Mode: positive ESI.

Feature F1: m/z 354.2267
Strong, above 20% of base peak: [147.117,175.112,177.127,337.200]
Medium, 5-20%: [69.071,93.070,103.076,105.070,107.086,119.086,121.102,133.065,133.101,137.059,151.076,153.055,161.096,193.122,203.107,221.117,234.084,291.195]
C19H32NO5+; most likely C19H28O5 as [M+NH4]+. No structure assigned. Estimated probability 0.98. Retention 4.7 min.
Assigned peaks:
  69.071 C5H9+
  93.070 C7H9+
  103.076 C5H11O2+
  105.070 C8H9+
  107.086 C8H11+
  119.086 C9H11+
  121.102 C9H13+
  133.065 C9H9O+
  133.101 C10H13+
  137.059 C8H9O2+
  147.117 C11H15+
  151.076 C9H11O2+
  153.055 C8H9O3+
  161.096 C11H13O+
  175.112 C12H15O+
  177.127 C12H17O+
  193.122 C12H17O2+
  221.117 C13H17O3+
  291.195 C18H27O3+ loss of CH5NO2
  337.200 C19H29O5+ loss of NH3

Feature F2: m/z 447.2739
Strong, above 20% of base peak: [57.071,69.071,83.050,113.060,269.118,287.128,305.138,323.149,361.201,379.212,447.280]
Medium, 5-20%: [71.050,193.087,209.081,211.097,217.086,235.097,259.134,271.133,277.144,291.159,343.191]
C26H39O6+; most likely C26H38O6 as [M+H]+. No structure assigned. Estimated probability 0.85. Retention 4.8 min.
Assigned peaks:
  57.071 C4H9+
  69.071 C5H9+
  71.050 C4H7O+
  83.050 C5H7O+
  113.060 C6H9O2+
  193.087 C11H13O3+
  209.081 C11H13O4+
  211.097 C11H15O4+
  217.086 C13H13O3+
  235.097 C13H15O4+
  259.134 C16H19O3+
  271.133 C17H19O3+
  277.144 C16H21O4+
  287.128 C17H19O4+
  291.159 C17H23O4+
  305.138 C17H21O5+
  323.149 C17H23O6+
  343.191 C21H27O4+
  361.201 C21H29O5+ loss of C5H10O
  379.212 C21H31O6+ loss of C5H8
  447.280 precursor

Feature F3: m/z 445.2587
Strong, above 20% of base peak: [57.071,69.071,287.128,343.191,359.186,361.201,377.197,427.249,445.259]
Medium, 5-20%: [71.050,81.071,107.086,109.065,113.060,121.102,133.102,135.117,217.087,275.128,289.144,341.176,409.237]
Tentative composition C26H37O6+. Estimated probability 0.82. Retention 4.8 min.
Assigned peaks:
  57.071 C4H9+
  69.071 C5H9+
  71.050 C4H7O+
  81.071 C6H9+
  107.086 C8H11+
  109.065 C7H9O+
  113.060 C6H9O2+
  121.102 C9H13+
  133.102 C10H13+
  135.117 C10H15+
  217.087 C13H13O3+
  275.128 C16H19O4+
  287.128 C17H19O4+
  289.144 C17H21O4+
  341.176 C21H25O4+
  343.191 C21H27O4+
  359.186 C21H27O5+ loss of C5H10O
  361.201 C21H29O5+ loss of C5H8O
  377.197 C21H29O6+ loss of C5H8
  409.237 C26H33O4+ loss of 2 H2O
  427.249 C26H35O5+ loss of H2O
  445.259 precursor

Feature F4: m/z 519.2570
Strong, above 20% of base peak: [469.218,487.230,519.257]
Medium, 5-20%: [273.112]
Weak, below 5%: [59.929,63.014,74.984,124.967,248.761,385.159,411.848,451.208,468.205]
Unknown. Retention 4.8 min.

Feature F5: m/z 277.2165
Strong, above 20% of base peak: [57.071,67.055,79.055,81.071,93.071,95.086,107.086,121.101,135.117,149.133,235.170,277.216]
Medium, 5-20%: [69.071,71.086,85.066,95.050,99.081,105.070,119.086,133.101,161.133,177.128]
Ion formula C18H29O2+; adduct and structure open. Estimated probability 1.00. Retention 4.8 min.
Assigned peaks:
  57.071 C4H9+
  67.055 C5H7+
  69.071 C5H9+
  71.086 C5H11+
  79.055 C6H7+
  81.071 C6H9+
  85.066 C5H9O+
  93.071 C7H9+
  95.050 C6H7O+
  95.086 C7H11+
  99.081 C6H11O+
  105.070 C8H9+
  107.086 C8H11+
  119.086 C9H11+
  121.101 C9H13+
  133.101 C10H13+
  135.117 C10H15+
  149.133 C11H17+
  161.133 C12H17+
  177.128 C12H17O+
  235.170 C15H23O2+ loss of C3H6
  277.216 precursor

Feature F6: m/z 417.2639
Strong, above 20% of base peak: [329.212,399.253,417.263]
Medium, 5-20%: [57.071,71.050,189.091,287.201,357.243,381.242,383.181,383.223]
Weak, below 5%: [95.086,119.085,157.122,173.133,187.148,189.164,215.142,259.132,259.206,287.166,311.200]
Ion formula C25H37O5+; adduct and structure open. Estimated probability 0.98. Retention 4.8 min.
Assigned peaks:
  57.071 C4H9+
  71.050 C4H7O+
  95.086 C7H11+
  119.085 C9H11+
  157.122 C9H17O2+
  173.133 C13H17+
  187.148 C14H19+
  189.091 C12H13O2+
  189.164 C14H21+
  259.132 C16H19O3+
  259.206 C18H27O+
  287.166 C18H23O3+
  287.201 C19H27O2+
  311.200 C21H27O2+
  329.212 C21H29O3+ loss of C4H8O2
  357.243 C23H33O3+ loss of C2H4O2
  381.242 C25H33O3+ loss of 2 H2O
  383.223 C24H31O4+ loss of CH6O
  399.253 C25H35O4+ loss of H2O
  417.263 precursor

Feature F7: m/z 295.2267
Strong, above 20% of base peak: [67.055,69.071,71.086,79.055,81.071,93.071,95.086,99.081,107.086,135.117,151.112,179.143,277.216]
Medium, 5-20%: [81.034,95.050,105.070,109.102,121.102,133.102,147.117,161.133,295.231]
Ion formula C18H31O3+; adduct and structure open. Class: Fatty Acyls. Estimated probability 1.00. Retention 4.8 min.
Assigned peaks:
  67.055 C5H7+
  69.071 C5H9+
  71.086 C5H11+
  79.055 C6H7+
  81.034 C5H5O+
  81.071 C6H9+
  93.071 C7H9+
  95.050 C6H7O+
  95.086 C7H11+
  99.081 C6H11O+
  105.070 C8H9+
  107.086 C8H11+
  109.102 C8H13+
  121.102 C9H13+
  133.102 C10H13+
  135.117 C10H15+
  147.117 C11H15+
  151.112 C10H15O+
  161.133 C12H17+
  179.143 C12H19O+
  277.216 C18H29O2+ loss of H2O
  295.231 precursor

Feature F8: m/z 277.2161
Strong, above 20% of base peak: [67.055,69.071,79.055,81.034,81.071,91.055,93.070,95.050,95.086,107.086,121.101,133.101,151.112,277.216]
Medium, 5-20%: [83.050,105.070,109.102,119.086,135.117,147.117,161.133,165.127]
Ion formula C18H29O2+; adduct and structure open. Estimated probability 1.00. Retention 4.9 min.
Assigned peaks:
  67.055 C5H7+
  69.071 C5H9+
  79.055 C6H7+
  81.034 C5H5O+
  81.071 C6H9+
  83.050 C5H7O+
  91.055 C7H7+
  93.070 C7H9+
  95.050 C6H7O+
  95.086 C7H11+
  105.070 C8H9+
  107.086 C8H11+
  109.102 C8H13+
  119.086 C9H11+
  121.101 C9H13+
  133.101 C10H13+
  135.117 C10H15+
  147.117 C11H15+
  151.112 C10H15O+
  161.133 C12H17+
  165.127 C11H17O+
  277.216 precursor

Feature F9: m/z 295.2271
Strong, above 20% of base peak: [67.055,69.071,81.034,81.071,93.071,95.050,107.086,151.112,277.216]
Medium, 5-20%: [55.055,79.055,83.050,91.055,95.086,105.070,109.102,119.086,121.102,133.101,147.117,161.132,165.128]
Ion formula C18H31O3+; adduct and structure open. Class: Fatty Acyls. Estimated probability 1.00. Retention 4.9 min.
Assigned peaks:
  55.055 C4H7+
  67.055 C5H7+
  69.071 C5H9+
  79.055 C6H7+
  81.034 C5H5O+
  81.071 C6H9+
  83.050 C5H7O+
  91.055 C7H7+
  93.071 C7H9+
  95.050 C6H7O+
  95.086 C7H11+
  105.070 C8H9+
  107.086 C8H11+
  109.102 C8H13+
  119.086 C9H11+
  121.102 C9H13+
  133.101 C10H13+
  147.117 C11H15+
  151.112 C10H15O+
  161.132 C12H17+
  165.128 C11H17O+
  277.216 C18H29O2+ loss of H2O

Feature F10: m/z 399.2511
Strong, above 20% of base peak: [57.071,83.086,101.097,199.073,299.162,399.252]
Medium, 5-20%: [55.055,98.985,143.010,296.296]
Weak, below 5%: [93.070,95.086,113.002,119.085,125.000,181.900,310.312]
[M+H]+, C18H39O7P, CCCCOCCOP(=O)(OCCOCCCC)OCCOCCCC, Tri(butoxyethyl)phosphate [level 2]. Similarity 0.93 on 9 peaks. Retention 4.9 min.
Assigned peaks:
  55.055 C4H7+
  57.071 C4H9+
  83.086 C6H11+
  98.985 H4O4P+
  101.097 C6H13O+
  125.000 C2H6O4P+
  143.010 C2H8O5P+
  199.073 C6H16O5P+
  299.162 C12H28O6P+
  399.252 precursor

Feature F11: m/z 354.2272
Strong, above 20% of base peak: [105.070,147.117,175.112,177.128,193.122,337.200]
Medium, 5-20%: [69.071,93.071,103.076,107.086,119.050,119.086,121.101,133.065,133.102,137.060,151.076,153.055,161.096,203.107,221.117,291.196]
C19H32NO5+; most likely C19H28O5 as [M+NH4]+. No structure assigned. Estimated probability 0.98. Retention 4.9 min.
Assigned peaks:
  69.071 C5H9+
  93.071 C7H9+
  103.076 C5H11O2+
  105.070 C8H9+
  107.086 C8H11+
  119.050 C8H7O+
  119.086 C9H11+
  121.101 C9H13+
  133.065 C9H9O+
  133.102 C10H13+
  137.060 C8H9O2+
  147.117 C11H15+
  151.076 C9H11O2+
  153.055 C8H9O3+
  161.096 C11H13O+
  175.112 C12H15O+
  177.128 C12H17O+
  193.122 C12H17O2+
  221.117 C13H17O3+
  291.196 C18H27O3+ loss of CH5NO2
  337.200 C19H29O5+ loss of NH3

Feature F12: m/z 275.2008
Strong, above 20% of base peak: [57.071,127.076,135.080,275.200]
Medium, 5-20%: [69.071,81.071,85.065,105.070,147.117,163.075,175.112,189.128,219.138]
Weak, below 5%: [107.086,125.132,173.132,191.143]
Ion formula C18H27O2+; adduct and structure open. Estimated probability 0.98. Retention 4.9 min.
Assigned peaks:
  57.071 C4H9+
  69.071 C5H9+
  81.071 C6H9+
  85.065 C5H9O+
  105.070 C8H9+
  127.076 C7H11O2+
  135.080 C9H11O+
  147.117 C11H15+
  163.075 C10H11O2+
  175.112 C12H15O+
  189.128 C13H17O+ loss of C5H10O
  219.138 C14H19O2+ loss of C4H8
  275.200 precursor

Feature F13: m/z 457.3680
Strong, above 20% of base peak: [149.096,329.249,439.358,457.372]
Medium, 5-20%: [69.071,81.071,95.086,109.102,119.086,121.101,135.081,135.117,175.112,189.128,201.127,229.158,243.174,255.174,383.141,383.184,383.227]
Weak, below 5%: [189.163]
Ion formula C30H49O3+; adduct and structure open. Estimated probability 1.00. Retention 4.9 min.
Assigned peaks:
  69.071 C5H9+
  81.071 C6H9+
  95.086 C7H11+
  109.102 C8H13+
  119.086 C9H11+
  121.101 C9H13+
  135.081 C9H11O+
  135.117 C10H15+
  149.096 C10H13O+
  175.112 C12H15O+
  189.128 C13H17O+
  189.163 C14H21+
  201.127 C14H17O+
  229.158 C16H21O+
  243.174 C17H23O+
  255.174 C18H23O+
  329.249 C22H33O2+
  439.358 C30H47O2+ loss of H2O
  457.372 precursor

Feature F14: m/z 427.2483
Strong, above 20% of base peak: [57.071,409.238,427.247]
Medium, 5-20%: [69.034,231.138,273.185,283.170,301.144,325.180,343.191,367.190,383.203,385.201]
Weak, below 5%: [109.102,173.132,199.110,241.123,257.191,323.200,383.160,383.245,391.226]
Tentative composition C26H35O5+. Estimated probability 0.81. Retention 4.9 min.
Assigned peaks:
  57.071 C4H9+
  69.034 C4H5O+
  109.102 C8H13+
  173.132 C13H17+
  231.138 C15H19O2+
  241.123 C16H17O2+
  257.191 C18H25O+
  273.185 C18H25O2+
  283.170 C19H23O2+
  301.144 C18H21O4+
  323.200 C22H27O2+
  325.180 C21H25O3+
  343.191 C21H27O4+ loss of C5H8O
  367.190 C23H27O4+ loss of C3H8O
  385.201 C23H29O5+ loss of C3H6
  391.226 C26H31O3+ loss of 2 H2O
  409.238 C26H33O4+ loss of H2O
  427.247 precursor

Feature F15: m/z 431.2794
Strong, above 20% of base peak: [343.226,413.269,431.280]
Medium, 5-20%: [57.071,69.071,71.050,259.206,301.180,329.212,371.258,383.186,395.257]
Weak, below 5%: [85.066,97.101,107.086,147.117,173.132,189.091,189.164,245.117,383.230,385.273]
Ion formula C26H39O5+; adduct and structure open. Estimated probability 1.00. Retention 5.0 min.
Assigned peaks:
  57.071 C4H9+
  69.071 C5H9+
  71.050 C4H7O+
  85.066 C5H9O+
  97.101 C7H13+
  107.086 C8H11+
  147.117 C11H15+
  173.132 C13H17+
  189.091 C12H13O2+
  189.164 C14H21+
  245.117 C15H17O3+
  259.206 C18H27O+
  301.180 C19H25O3+
  329.212 C21H29O3+
  343.226 C22H31O3+ loss of C4H8O2
  371.258 C24H35O3+ loss of C2H4O2
  385.273 C25H37O3+ loss of CH2O2
  395.257 C26H35O3+ loss of 2 H2O
  413.269 C26H37O4+ loss of H2O
  431.280 precursor

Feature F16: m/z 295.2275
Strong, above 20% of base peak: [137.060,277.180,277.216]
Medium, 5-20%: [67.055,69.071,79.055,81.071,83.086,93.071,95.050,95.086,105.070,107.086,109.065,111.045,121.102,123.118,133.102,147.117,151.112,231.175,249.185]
Ion formula C18H31O3+; adduct and structure open. Estimated probability 1.00. Retention 5.0 min.
Assigned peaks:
  67.055 C5H7+
  69.071 C5H9+
  79.055 C6H7+
  81.071 C6H9+
  83.086 C6H11+
  93.071 C7H9+
  95.050 C6H7O+
  95.086 C7H11+
  105.070 C8H9+
  107.086 C8H11+
  109.065 C7H9O+
  111.045 C6H7O2+
  121.102 C9H13+
  123.118 C9H15+
  133.102 C10H13+
  137.060 C8H9O2+
  147.117 C11H15+
  151.112 C10H15O+
  231.175 C16H23O+ loss of C2H8O2
  249.185 C16H25O2+ loss of C2H6O
  277.216 C18H29O2+ loss of H2O

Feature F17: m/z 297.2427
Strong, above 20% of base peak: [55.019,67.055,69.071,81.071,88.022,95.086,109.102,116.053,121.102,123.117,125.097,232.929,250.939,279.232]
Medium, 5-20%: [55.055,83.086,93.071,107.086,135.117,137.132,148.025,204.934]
Ion formula C18H33O3+; adduct and structure open. Estimated probability 1.00. Retention 5.0 min.
Assigned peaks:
  55.019 C3H3O+
  55.055 C4H7+
  67.055 C5H7+
  69.071 C5H9+
  81.071 C6H9+
  83.086 C6H11+
  93.071 C7H9+
  95.086 C7H11+
  107.086 C8H11+
  109.102 C8H13+
  121.102 C9H13+
  123.117 C9H15+
  125.097 C8H13O+
  135.117 C10H15+
  137.132 C10H17+
  279.232 C18H31O2+ loss of H2O

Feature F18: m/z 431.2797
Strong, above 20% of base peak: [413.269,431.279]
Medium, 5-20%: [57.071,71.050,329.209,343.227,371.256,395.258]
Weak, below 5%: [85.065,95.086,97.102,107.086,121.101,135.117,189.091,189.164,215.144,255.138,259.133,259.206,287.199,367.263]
C26H39O5+; most likely C26H38O5 as [M+H]+. No structure assigned. Estimated probability 0.91. Retention 5.1 min.
Assigned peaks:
  57.071 C4H9+
  71.050 C4H7O+
  85.065 C5H9O+
  95.086 C7H11+
  97.102 C7H13+
  107.086 C8H11+
  121.101 C9H13+
  135.117 C10H15+
  189.091 C12H13O2+
  189.164 C14H21+
  215.144 C15H19O+
  255.138 C17H19O2+
  259.133 C16H19O3+
  259.206 C18H27O+
  343.227 C22H31O3+ loss of C4H8O2
  367.263 C25H35O2+ loss of CH2O2 + H2O
  395.258 C26H35O3+ loss of 2 H2O
  413.269 C26H37O4+ loss of H2O
  431.279 precursor

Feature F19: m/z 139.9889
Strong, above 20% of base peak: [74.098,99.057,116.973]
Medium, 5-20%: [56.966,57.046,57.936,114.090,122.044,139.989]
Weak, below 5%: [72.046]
No confident match or formula. Retention 5.1 min.

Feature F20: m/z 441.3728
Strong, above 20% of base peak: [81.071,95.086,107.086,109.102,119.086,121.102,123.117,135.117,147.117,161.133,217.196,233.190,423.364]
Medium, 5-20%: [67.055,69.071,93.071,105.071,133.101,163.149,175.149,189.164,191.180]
C30H49O2+; most likely C30H48O2 as [M+H]+. No structure assigned. Estimated probability 0.82. Retention 5.1 min.
Assigned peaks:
  67.055 C5H7+
  69.071 C5H9+
  81.071 C6H9+
  93.071 C7H9+
  95.086 C7H11+
  105.071 C8H9+
  107.086 C8H11+
  109.102 C8H13+
  119.086 C9H11+
  121.102 C9H13+
  123.117 C9H15+
  133.101 C10H13+
  135.117 C10H15+
  147.117 C11H15+
  161.133 C12H17+
  163.149 C12H19+
  175.149 C13H19+
  189.164 C14H21+
  191.180 C14H23+
  217.196 C16H25+
  233.190 C16H25O+
  423.364 C30H47O+ loss of H2O

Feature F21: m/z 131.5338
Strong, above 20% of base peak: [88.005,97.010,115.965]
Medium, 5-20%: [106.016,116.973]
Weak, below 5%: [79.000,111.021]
No annotation. Retention 5.3 min.

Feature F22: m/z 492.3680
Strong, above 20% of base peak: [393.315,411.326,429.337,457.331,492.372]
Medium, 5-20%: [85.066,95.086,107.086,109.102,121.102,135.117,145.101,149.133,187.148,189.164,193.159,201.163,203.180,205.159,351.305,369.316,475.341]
Ion formula C29H50NO5+; adduct and structure open. Estimated probability 1.00. Retention 5.3 min.
Assigned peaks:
  85.066 C5H9O+
  95.086 C7H11+
  107.086 C8H11+
  109.102 C8H13+
  121.102 C9H13+
  135.117 C10H15+
  145.101 C11H13+
  149.133 C11H17+
  187.148 C14H19+
  189.164 C14H21+
  193.159 C13H21O+
  201.163 C15H21+
  203.180 C15H23+
  205.159 C14H21O+
  351.305 C26H39+
  369.316 C26H41O+
  393.315 C28H41O+ loss of CH9NO4
  411.326 C28H43O2+ loss of CH7NO3
  429.337 C28H45O3+ loss of CH5NO2
  457.331 C29H45O4+ loss of H2O + NH3
  475.341 C29H47O5+ loss of NH3
  492.372 precursor

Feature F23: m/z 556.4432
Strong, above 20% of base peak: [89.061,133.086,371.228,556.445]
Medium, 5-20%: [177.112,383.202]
C28H62NO9+; most likely C28H58O9 as [M+NH4]+. No structure assigned. Class: Organooxygen compounds. Estimated probability 0.98. Retention 5.4 min.
Assigned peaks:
  89.061 C4H9O2+
  133.086 C6H13O3+
  177.112 C8H17O4+
  371.228 C16H35O9+
  556.445 precursor
Structure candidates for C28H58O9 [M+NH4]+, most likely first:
  Octaethylene glycol monododecyl ether, CCCCCCCCCCCCOCCOCCOCCOCCOCCOCCOCCOCCO 0.54
  something else 0.46

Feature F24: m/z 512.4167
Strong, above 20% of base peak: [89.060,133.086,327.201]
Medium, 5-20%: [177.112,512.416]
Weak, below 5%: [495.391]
C26H58NO8+; most likely C26H54O8 as [M+NH4]+. No structure assigned. Estimated probability 0.96. Retention 5.4 min.
Assigned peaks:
  89.060 C4H9O2+
  133.086 C6H13O3+
  177.112 C8H17O4+
  327.201 C14H31O8+
  495.391 C26H55O8+ loss of NH3
  512.416 precursor
Structure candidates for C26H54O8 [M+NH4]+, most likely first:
  Dodecylheptaglycol, CCCCCCCCCCCCOCCOCCOCCOCCOCCOCCOCCO 0.30
  CCCCCCCCCCC(C)OCCOCCOCCOCCOCCOCCOCCO (in silico) 0.05
  something else 0.65

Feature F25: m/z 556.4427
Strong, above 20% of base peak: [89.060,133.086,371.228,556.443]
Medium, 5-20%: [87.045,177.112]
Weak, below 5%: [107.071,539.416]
C28H62NO9+; most likely C28H58O9 as [M+NH4]+. No structure assigned. Class: Organooxygen compounds. Estimated probability 0.98. Retention 5.4 min.
Assigned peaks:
  87.045 C4H7O2+
  89.060 C4H9O2+
  133.086 C6H13O3+
  177.112 C8H17O4+
  371.228 C16H35O9+
  539.416 C28H59O9+ loss of NH3
  556.443 precursor
Structure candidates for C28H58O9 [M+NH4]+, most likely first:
  Octaethylene glycol monododecyl ether, CCCCCCCCCCCCOCCOCCOCCOCCOCCOCCOCCOCCO 0.54
  something else 0.46

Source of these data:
Species: Mallotus paniculatus
MS platform: Q Exactive
Preparation in this study: Leaves extracted with 100% ethyl acetate, C18 solid phase extraction, reverse phase C18 LC-MS on Q Exactive, positive electrospray ionization.
Sample metadata: extract: ethyl acetate (100%); material: leaves; method: Q Exactive, reverse phase C18, ESI positive
Project: sdiv ecometabolomics toydataset
Keywords: ecometabolomics
